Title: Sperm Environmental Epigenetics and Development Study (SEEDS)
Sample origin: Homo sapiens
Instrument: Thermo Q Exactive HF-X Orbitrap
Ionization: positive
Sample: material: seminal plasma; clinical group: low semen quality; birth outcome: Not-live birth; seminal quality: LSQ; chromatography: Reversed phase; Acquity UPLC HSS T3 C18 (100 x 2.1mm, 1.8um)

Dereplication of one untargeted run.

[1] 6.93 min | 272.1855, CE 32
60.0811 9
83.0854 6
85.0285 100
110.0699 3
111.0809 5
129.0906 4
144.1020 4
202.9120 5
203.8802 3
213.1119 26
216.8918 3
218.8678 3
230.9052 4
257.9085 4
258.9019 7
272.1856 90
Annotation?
Level 3: CAR 7:1 | C14H25NO4 | [M+H]+.
Fragment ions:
- 60.0811 C3H10N+
- 83.0854 C6H11+
- 85.0285 C4H5O2+
- 111.0809 C7H11O+
- 129.0906 C7H13O2+
- 144.1020 C7H14NO2+
- 213.1119 C11H17O4+ (loss of C3H9N)
- 272.1856 C14H26NO4+ (precursor)

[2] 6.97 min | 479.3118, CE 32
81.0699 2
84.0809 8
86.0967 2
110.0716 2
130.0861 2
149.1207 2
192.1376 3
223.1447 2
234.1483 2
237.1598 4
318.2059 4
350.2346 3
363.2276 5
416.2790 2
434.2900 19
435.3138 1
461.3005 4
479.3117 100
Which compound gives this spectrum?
The ion is C26H43N2O6+. Likely class: Carboxylic acids and derivatives.
Fragment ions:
- 81.0699 C6H9+
- 84.0809 C5H10N+
- 86.0967 C5H12N+
- 130.0861 C6H12NO2+
- 192.1376 C12H18NO+
- 223.1447 C12H19N2O2+
- 234.1483 C14H20NO2+
- 237.1598 C13H21N2O2+
- 318.2059 C19H28NO3+
- 350.2346 C23H30N2O+•
- 363.2276 C20H31N2O4+
- 416.2790 C25H38NO4+ (loss of CH5NO2)
- 434.2900 C25H40NO5+ (loss of CH3NO)
- 461.3005 C26H41N2O5+ (loss of H2O)
- 479.3117 C26H43N2O6+ (precursor)

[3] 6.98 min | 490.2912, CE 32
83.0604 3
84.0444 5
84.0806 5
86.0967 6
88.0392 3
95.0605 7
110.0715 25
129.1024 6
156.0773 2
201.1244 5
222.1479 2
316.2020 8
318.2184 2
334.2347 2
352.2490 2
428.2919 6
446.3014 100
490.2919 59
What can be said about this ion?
The ion is C26H40N3O6+. Possibly formed in the source.
Fragment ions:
- 84.0444 C4H6NO+
- 84.0806 C5H10N+
- 86.0967 C5H12N+
- 95.0605 C5H7N2+
- 110.0715 C5H8N3+
- 129.1024 C6H13N2O+
- 201.1244 C9H17N2O3+
- 316.2020 C18H26N3O2+
- 428.2919 C25H38N3O3+ (loss of CH2O3)
- 446.3014 C25H40N3O4+ (loss of CO2)
- 490.2919 C26H40N3O6+ (precursor)

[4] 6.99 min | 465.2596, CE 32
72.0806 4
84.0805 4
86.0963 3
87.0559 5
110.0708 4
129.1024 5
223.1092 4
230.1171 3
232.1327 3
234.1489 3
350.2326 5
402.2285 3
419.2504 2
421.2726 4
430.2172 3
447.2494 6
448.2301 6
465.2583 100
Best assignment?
The ion is C24H37N2O7+.
Fragment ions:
- 72.0806 C4H10N+
- 84.0805 C5H10N+
- 86.0963 C5H12N+
- 87.0559 C3H7N2O+
- 129.1024 C6H13N2O+
- 230.1171 C14H16NO2+
- 232.1327 C14H18NO2+
- 234.1489 C14H20NO2+
- 350.2326 C20H32NO4+
- 402.2285 C23H32NO5+ (loss of CH5NO2)
- 447.2494 C24H35N2O6+ (loss of H2O)
- 465.2583 C24H37N2O7+ (precursor)

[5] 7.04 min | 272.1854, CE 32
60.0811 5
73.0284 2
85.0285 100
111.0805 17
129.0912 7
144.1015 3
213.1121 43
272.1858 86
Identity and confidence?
[M+H]+ of CAR 7:1, C14H25NO4 (rule-based lipid annotation).
Fragment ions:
- 60.0811 C3H10N+
- 85.0285 C4H5O2+
- 111.0805 C7H11O+
- 129.0912 C7H13O2+
- 213.1121 C11H17O4+ (loss of C3H9N)
- 272.1858 C14H26NO4+ (precursor)

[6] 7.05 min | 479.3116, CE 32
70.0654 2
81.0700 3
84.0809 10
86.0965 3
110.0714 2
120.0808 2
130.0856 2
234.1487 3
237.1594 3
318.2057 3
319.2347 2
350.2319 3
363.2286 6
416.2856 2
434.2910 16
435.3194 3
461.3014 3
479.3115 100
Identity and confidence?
The ion is C26H43N2O6+. Likely class: Carboxylic acids and derivatives.
Fragment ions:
- 70.0654 C4H8N+
- 81.0700 C6H9+
- 84.0809 C5H10N+
- 86.0965 C5H12N+
- 120.0808 C8H10N+
- 130.0856 C6H12NO2+
- 234.1487 C14H20NO2+
- 237.1594 C13H21N2O2+
- 318.2057 C19H28NO3+
- 350.2319 C20H32NO4+
- 363.2286 C20H31N2O4+
- 434.2910 C25H40NO5+ (loss of CH3NO)
- 461.3014 C26H41N2O5+ (loss of H2O)
- 479.3115 C26H43N2O6+ (precursor)

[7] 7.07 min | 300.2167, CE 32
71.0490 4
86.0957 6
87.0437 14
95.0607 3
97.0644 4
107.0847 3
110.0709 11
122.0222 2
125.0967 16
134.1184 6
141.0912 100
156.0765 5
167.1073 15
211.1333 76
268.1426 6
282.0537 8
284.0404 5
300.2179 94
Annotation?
The ion is C16H30NO4+.
Fragment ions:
- 86.0957 C5H12N+
- 87.0437 C4H7O2+
- 125.0967 C8H13O+
- 134.1184 C6H16NO2+
- 141.0912 C8H13O2+
- 167.1073 C10H15O2+
- 211.1333 C12H19O3+ (loss of C4H11NO)
- 300.2179 C16H30NO4+ (precursor)

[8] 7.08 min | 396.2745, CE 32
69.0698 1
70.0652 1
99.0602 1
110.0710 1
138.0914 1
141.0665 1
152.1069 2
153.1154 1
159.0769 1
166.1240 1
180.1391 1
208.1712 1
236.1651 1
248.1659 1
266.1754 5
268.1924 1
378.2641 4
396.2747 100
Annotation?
The ion is C22H38NO5+.
Fragment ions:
- 69.0698 C5H9+
- 70.0652 C4H8N+
- 138.0914 C8H12NO+
- 152.1069 C9H14NO+
- 180.1391 C11H18NO+
- 236.1651 C14H22NO2+
- 266.1754 C15H24NO3+
- 378.2641 C22H36NO4+ (loss of H2O)
- 396.2747 C22H38NO5+ (precursor)

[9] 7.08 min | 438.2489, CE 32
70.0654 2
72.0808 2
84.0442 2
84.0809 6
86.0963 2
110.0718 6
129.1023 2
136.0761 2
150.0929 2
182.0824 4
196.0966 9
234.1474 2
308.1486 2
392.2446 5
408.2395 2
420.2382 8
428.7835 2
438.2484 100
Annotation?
The ion is C23H36NO7+.
Fragment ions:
- 70.0654 C4H8N+
- 72.0808 C4H10N+
- 84.0442 C4H6NO+
- 84.0809 C5H10N+
- 86.0963 C5H12N+
- 136.0761 C8H10NO+
- 182.0824 C9H12NO3+
- 196.0966 C10H14NO3+
- 308.1486 C16H22NO5+
- 392.2446 C22H34NO5+ (loss of CH2O2)
- 408.2395 C22H34NO6+ (loss of CH2O)
- 420.2382 C23H34NO6+ (loss of H2O)
- 438.2484 C23H36NO7+ (precursor)

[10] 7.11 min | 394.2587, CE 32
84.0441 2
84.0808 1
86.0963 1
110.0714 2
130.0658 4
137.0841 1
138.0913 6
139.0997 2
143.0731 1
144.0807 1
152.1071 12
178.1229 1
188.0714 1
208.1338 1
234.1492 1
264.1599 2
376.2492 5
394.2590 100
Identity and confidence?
The ion is C22H36NO5+.
Fragment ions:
- 84.0441 C4H6NO+
- 84.0808 C5H10N+
- 86.0963 C5H12N+
- 130.0658 C9H8N+
- 138.0913 C8H12NO+
- 144.0807 C10H10N+
- 152.1071 C9H14NO+
- 178.1229 C11H16NO+
- 188.0714 C11H10NO2+
- 208.1338 C12H18NO2+
- 234.1492 C14H20NO2+
- 264.1599 C15H22NO3+
- 376.2492 C22H34NO4+ (loss of H2O)
- 394.2590 C22H36NO5+ (precursor)

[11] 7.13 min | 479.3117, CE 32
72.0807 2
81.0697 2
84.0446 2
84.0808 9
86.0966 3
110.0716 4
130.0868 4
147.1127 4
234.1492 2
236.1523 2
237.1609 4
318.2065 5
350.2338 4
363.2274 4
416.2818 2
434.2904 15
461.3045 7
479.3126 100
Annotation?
The ion is C26H43N2O6+. Likely class: Carboxylic acids and derivatives.
Fragment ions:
- 72.0807 C4H10N+
- 81.0697 C6H9+
- 84.0446 C4H6NO+
- 84.0808 C5H10N+
- 86.0966 C5H12N+
- 130.0868 C6H12NO2+
- 147.1127 C6H15N2O2+
- 234.1492 C14H20NO2+
- 236.1523 C13H20N2O2+•
- 237.1609 C13H21N2O2+
- 318.2065 C19H28NO3+
- 350.2338 C20H32NO4+
- 363.2274 C20H31N2O4+
- 434.2904 C25H40NO5+ (loss of CH3NO)
- 479.3126 C26H43N2O6+ (precursor)

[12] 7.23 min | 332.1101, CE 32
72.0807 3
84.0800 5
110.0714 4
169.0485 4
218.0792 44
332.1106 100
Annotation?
C15H19NNaO6+; most likely C15H19NO6 as [M+Na]+. No structure assigned. Likely class: Carboxylic acids and derivatives. This ion alone may not settle the call.
Fragment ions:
- 72.0807 C4H10N+
- 84.0800 C5H10N+
- 218.0792 C10H13NNaO3+
- 332.1106 C15H19NNaO6+ (precursor)

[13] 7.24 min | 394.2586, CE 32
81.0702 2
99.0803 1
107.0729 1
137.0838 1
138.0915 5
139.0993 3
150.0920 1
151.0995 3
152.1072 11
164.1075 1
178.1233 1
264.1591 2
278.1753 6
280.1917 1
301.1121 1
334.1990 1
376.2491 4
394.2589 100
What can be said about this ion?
The ion is C22H36NO5+.
Fragment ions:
- 81.0702 C6H9+
- 99.0803 C6H11O+
- 138.0915 C8H12NO+
- 150.0920 C9H12NO+
- 151.0995 C9H13NO+•
- 152.1072 C9H14NO+
- 164.1075 C10H14NO+
- 178.1233 C11H16NO+
- 264.1591 C15H22NO3+
- 278.1753 C16H24NO3+
- 280.1917 C16H26NO3+
- 376.2491 C22H34NO4+ (loss of H2O)
- 394.2589 C22H36NO5+ (precursor)

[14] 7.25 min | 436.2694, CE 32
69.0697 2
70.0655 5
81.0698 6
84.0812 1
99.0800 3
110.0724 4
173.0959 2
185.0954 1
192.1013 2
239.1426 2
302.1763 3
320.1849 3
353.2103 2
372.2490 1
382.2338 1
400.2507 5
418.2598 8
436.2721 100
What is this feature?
The ion is C24H38NO6+.
Fragment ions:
- 69.0697 C5H9+
- 70.0655 C4H8N+
- 81.0698 C6H9+
- 84.0812 C5H10N+
- 99.0800 C6H11O+
- 173.0959 C12H13O+
- 185.0954 C13H13O+
- 192.1013 C11H14NO2+
- 239.1426 C17H19O+
- 302.1763 C18H24NO3+
- 320.1849 C18H26NO4+
- 353.2103 C23H29O3+ (loss of CH9NO3)
- 418.2598 C24H36NO5+ (loss of H2O)
- 436.2721 C24H38NO6+ (precursor)

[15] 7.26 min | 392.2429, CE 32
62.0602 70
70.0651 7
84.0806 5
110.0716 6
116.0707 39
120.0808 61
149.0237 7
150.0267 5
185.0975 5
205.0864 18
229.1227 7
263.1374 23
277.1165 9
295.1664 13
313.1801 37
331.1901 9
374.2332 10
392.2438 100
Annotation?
Tentative composition C22H34NO5+.
Fragment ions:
- 62.0602 C2H8NO+
- 70.0651 C4H8N+
- 84.0806 C5H10N+
- 116.0707 C5H10NO2+
- 120.0808 C8H10N+
- 149.0237 C8H5O3+
- 205.0864 C12H13O3+
- 229.1227 C15H17O2+
- 313.1801 C20H25O3+ (loss of C2H9NO2)
- 331.1901 C20H27O4+ (loss of C2H7NO)
- 374.2332 C22H32NO4+ (loss of H2O)
- 392.2438 C22H34NO5+ (precursor)

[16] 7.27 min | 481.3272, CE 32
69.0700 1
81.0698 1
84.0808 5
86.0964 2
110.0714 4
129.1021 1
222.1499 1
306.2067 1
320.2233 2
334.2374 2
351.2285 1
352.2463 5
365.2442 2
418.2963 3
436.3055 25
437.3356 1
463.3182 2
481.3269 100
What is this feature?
Tentative composition C26H45N2O6+.
Fragment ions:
- 69.0700 C5H9+
- 81.0698 C6H9+
- 84.0808 C5H10N+
- 86.0964 C5H12N+
- 129.1021 C6H13N2O+
- 222.1499 C13H20NO2+
- 306.2067 C18H28NO3+
- 320.2233 C19H30NO3+
- 334.2374 C20H32NO3+
- 351.2285 C19H31N2O4+
- 365.2442 C20H33N2O4+
- 418.2963 C25H40NO4+ (loss of CH5NO2)
- 436.3055 C25H42NO5+ (loss of CH3NO)
- 463.3182 C26H43N2O5+ (loss of H2O)
- 481.3269 C26H45N2O6+ (precursor)

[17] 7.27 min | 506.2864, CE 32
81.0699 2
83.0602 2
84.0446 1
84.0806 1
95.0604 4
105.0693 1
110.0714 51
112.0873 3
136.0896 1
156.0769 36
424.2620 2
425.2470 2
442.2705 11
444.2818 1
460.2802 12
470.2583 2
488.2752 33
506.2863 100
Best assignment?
C26H40N3O7+; most likely C26H39N3O7 as [M+H]+. No structure assigned.
Fragment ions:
- 81.0699 C6H9+
- 83.0602 C4H7N2+
- 95.0604 C5H7N2+
- 110.0714 C5H8N3+
- 112.0873 C5H10N3+
- 156.0769 C6H10N3O2+
- 442.2705 C25H36N3O4+ (loss of CH2O2 + H2O)
- 460.2802 C25H38N3O5+ (loss of CH2O2)
- 488.2752 C26H38N3O6+ (loss of H2O)
- 506.2863 C26H40N3O7+ (precursor)

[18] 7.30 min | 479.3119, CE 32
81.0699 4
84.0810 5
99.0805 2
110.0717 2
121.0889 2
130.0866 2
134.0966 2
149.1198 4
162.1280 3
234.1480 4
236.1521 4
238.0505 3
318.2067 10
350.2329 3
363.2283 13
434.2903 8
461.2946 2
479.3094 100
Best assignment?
The ion is C26H43N2O6+.
Fragment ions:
- 81.0699 C6H9+
- 84.0810 C5H10N+
- 99.0805 C6H11O+
- 121.0889 C8H11N+•
- 130.0866 C6H12NO2+
- 134.0966 C9H12N+
- 149.1198 C10H15N+•
- 162.1280 C11H16N+
- 236.1521 C13H20N2O2+•
- 238.0505 C14H8NO3+
- 318.2067 C19H28NO3+
- 350.2329 C20H32NO4+
- 363.2283 C20H31N2O4+
- 434.2903 C25H40NO5+ (loss of CH3NO)
- 479.3094 C26H43N2O6+ (precursor)

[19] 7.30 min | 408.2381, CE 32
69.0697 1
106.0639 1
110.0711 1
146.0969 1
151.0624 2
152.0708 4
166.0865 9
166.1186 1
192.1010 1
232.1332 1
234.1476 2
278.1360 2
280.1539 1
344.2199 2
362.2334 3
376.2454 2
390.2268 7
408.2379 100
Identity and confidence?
C22H34NO6+; most likely C22H33NO6 as [M+H]+. No structure assigned.
Fragment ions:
- 69.0697 C5H9+
- 146.0969 C10H12N+
- 151.0624 C8H9NO2+•
- 152.0708 C8H10NO2+
- 166.0865 C9H12NO2+
- 232.1332 C14H18NO2+
- 280.1539 C15H22NO4+
- 362.2334 C21H32NO4+ (loss of CH2O2)
- 390.2268 C22H32NO5+ (loss of H2O)
- 408.2379 C22H34NO6+ (precursor)

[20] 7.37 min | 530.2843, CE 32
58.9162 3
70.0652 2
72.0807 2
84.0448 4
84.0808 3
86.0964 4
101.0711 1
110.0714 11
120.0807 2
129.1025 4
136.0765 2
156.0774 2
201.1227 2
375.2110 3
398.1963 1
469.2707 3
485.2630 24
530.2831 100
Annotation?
The ion is C26H41N3NaO7+. This ion alone may not settle the call.
Fragment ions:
- 70.0652 C4H8N+
- 72.0807 C4H10N+
- 84.0448 C4H6NO+
- 84.0808 C5H10N+
- 86.0964 C5H12N+
- 101.0711 C4H9N2O+
- 110.0714 C5H8N3+
- 120.0807 C8H10N+
- 129.1025 C6H13N2O+
- 136.0765 C8H10NO+
- 156.0774 C6H10N3O2+
- 201.1227 C9H17N2O3+
- 375.2110 C15H32N2NaO7+
- 398.1963 C23H28NO5+
- 485.2630 C25H38N2NaO6+ (loss of CH3NO)
- 530.2831 C26H41N3NaO7+ (precursor)

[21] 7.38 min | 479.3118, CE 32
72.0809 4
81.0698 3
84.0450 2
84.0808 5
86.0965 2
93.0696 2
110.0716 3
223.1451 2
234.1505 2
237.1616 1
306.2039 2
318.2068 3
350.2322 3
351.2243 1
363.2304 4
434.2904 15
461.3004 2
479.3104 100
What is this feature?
The ion is C26H43N2O6+.
Fragment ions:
- 72.0809 C4H10N+
- 81.0698 C6H9+
- 84.0450 C4H6NO+
- 84.0808 C5H10N+
- 86.0965 C5H12N+
- 93.0696 C7H9+
- 223.1451 C12H19N2O2+
- 318.2068 C19H28NO3+
- 350.2322 C20H32NO4+
- 434.2904 C25H40NO5+ (loss of CH3NO)
- 461.3004 C26H41N2O5+ (loss of H2O)
- 479.3104 C26H43N2O6+ (precursor)

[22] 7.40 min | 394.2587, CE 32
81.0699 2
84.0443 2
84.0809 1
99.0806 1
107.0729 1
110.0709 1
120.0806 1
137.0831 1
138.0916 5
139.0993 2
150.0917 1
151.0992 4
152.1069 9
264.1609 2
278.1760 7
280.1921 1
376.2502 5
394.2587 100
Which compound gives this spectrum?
The ion is C22H36NO5+.
Fragment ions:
- 81.0699 C6H9+
- 84.0443 C4H6NO+
- 84.0809 C5H10N+
- 99.0806 C6H11O+
- 107.0729 C7H9N+•
- 120.0806 C8H10N+
- 138.0916 C8H12NO+
- 150.0917 C9H12NO+
- 151.0992 C9H13NO+•
- 152.1069 C9H14NO+
- 278.1760 C16H24NO3+
- 394.2587 C22H36NO5+ (precursor)

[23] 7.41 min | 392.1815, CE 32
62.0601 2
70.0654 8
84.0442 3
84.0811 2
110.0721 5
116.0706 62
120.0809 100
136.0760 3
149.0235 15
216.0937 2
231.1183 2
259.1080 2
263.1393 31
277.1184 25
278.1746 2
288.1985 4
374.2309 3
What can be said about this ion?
C19H26N3O6+; most likely C19H25N3O6 as [M+H]+. No structure assigned. Likely class: Carboxylic acids and derivatives.
Fragment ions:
- 70.0654 C4H8N+
- 110.0721 C5H8N3+
- 116.0706 C5H10NO2+
- 120.0809 C8H10N+
- 149.0235 C8H5O3+
- 263.1393 C14H19N2O3+
- 277.1184 C14H17N2O4+
Possible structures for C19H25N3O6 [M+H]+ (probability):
- NC(CCC(=O)NC(Cc1ccccc1)C(=O)N1CCCC1C(=O)O)C(=O)O (in silico): 0.20
- not listed: 0.80

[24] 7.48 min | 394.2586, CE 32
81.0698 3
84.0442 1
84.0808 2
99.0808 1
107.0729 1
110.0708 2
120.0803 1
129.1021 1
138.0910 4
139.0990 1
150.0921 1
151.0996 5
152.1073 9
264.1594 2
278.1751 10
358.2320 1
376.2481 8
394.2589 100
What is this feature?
The ion is C22H36NO5+.
Fragment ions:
- 81.0698 C6H9+
- 84.0442 C4H6NO+
- 84.0808 C5H10N+
- 99.0808 C6H11O+
- 107.0729 C7H9N+•
- 120.0803 C8H10N+
- 138.0910 C8H12NO+
- 150.0921 C9H12NO+
- 151.0996 C9H13NO+•
- 152.1073 C9H14NO+
- 264.1594 C15H22NO3+
- 278.1751 C16H24NO3+
- 376.2481 C22H34NO4+ (loss of H2O)
- 394.2589 C22H36NO5+ (precursor)

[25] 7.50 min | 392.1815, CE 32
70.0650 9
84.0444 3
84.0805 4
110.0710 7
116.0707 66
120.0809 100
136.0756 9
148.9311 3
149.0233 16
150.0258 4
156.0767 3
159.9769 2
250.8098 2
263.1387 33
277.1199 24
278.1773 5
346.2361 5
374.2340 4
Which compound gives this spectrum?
C19H26N3O6+; most likely C19H25N3O6 as [M+H]+. No structure assigned. Likely class: Carboxylic acids and derivatives.
Fragment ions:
- 70.0650 C4H8N+
- 110.0710 C5H8N3+
- 116.0707 C5H10NO2+
- 120.0809 C8H10N+
- 136.0756 C8H10NO+
- 149.0233 C8H5O3+
- 263.1387 C14H19N2O3+
Possible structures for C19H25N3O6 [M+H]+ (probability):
- NC(CCC(=O)NC(Cc1ccccc1)C(=O)N1CCCC1C(=O)O)C(=O)O (in silico): 0.20
- not listed: 0.80

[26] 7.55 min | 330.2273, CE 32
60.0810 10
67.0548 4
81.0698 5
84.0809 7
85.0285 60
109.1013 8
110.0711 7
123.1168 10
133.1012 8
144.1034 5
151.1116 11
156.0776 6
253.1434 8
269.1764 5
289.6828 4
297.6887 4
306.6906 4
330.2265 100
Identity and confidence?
acylcarnitine; CAR 10:1;O; C17H31NO5; [M+H]+. The places of the oxygens and of any double bond are not determined.
Fragment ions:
- 60.0810 C3H10N+
- 67.0548 C5H7+
- 81.0698 C6H9+
- 84.0809 C5H10N+
- 85.0285 C4H5O2+
- 109.1013 C8H13+
- 123.1168 C9H15+
- 133.1012 C10H13+
- 151.1116 C10H15O+
- 253.1434 C14H21O4+ (loss of C3H11NO)
- 330.2265 C17H32NO5+ (precursor)

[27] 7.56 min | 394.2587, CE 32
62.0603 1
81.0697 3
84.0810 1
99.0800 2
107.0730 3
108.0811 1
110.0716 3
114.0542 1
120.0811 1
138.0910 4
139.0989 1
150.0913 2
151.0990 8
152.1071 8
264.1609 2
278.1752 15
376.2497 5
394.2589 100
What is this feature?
The ion is C22H36NO5+.
Fragment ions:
- 62.0603 C2H8NO+
- 81.0697 C6H9+
- 84.0810 C5H10N+
- 99.0800 C6H11O+
- 107.0730 C7H9N+•
- 108.0811 C7H10N+
- 114.0542 C5H8NO2+
- 120.0811 C8H10N+
- 138.0910 C8H12NO+
- 150.0913 C9H12NO+
- 151.0990 C9H13NO+•
- 152.1071 C9H14NO+
- 278.1752 C16H24NO3+
- 376.2497 C22H34NO4+ (loss of H2O)
- 394.2589 C22H36NO5+ (precursor)

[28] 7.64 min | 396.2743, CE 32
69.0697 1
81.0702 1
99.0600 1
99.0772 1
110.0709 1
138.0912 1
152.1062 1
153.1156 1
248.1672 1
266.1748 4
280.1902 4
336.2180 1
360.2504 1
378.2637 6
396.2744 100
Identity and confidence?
The ion is C22H38NO5+.
Fragment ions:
- 69.0697 C5H9+
- 81.0702 C6H9+
- 138.0912 C8H12NO+
- 152.1062 C9H14NO+
- 266.1748 C15H24NO3+
- 280.1902 C16H26NO3+
- 336.2180 C19H30NO4+ (loss of C3H8O)
- 378.2637 C22H36NO4+ (loss of H2O)
- 396.2744 C22H38NO5+ (precursor)

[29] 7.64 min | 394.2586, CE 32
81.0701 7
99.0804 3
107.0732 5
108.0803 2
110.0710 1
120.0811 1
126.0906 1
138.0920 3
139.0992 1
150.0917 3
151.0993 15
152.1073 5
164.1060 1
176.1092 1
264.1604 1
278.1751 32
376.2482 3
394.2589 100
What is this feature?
The ion is C22H36NO5+.
Fragment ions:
- 81.0701 C6H9+
- 99.0804 C6H11O+
- 107.0732 C7H9N+•
- 108.0803 C7H10N+
- 138.0920 C8H12NO+
- 150.0917 C9H12NO+
- 151.0993 C9H13NO+•
- 152.1073 C9H14NO+
- 278.1751 C16H24NO3+
- 376.2482 C22H34NO4+ (loss of H2O)
- 394.2589 C22H36NO5+ (precursor)
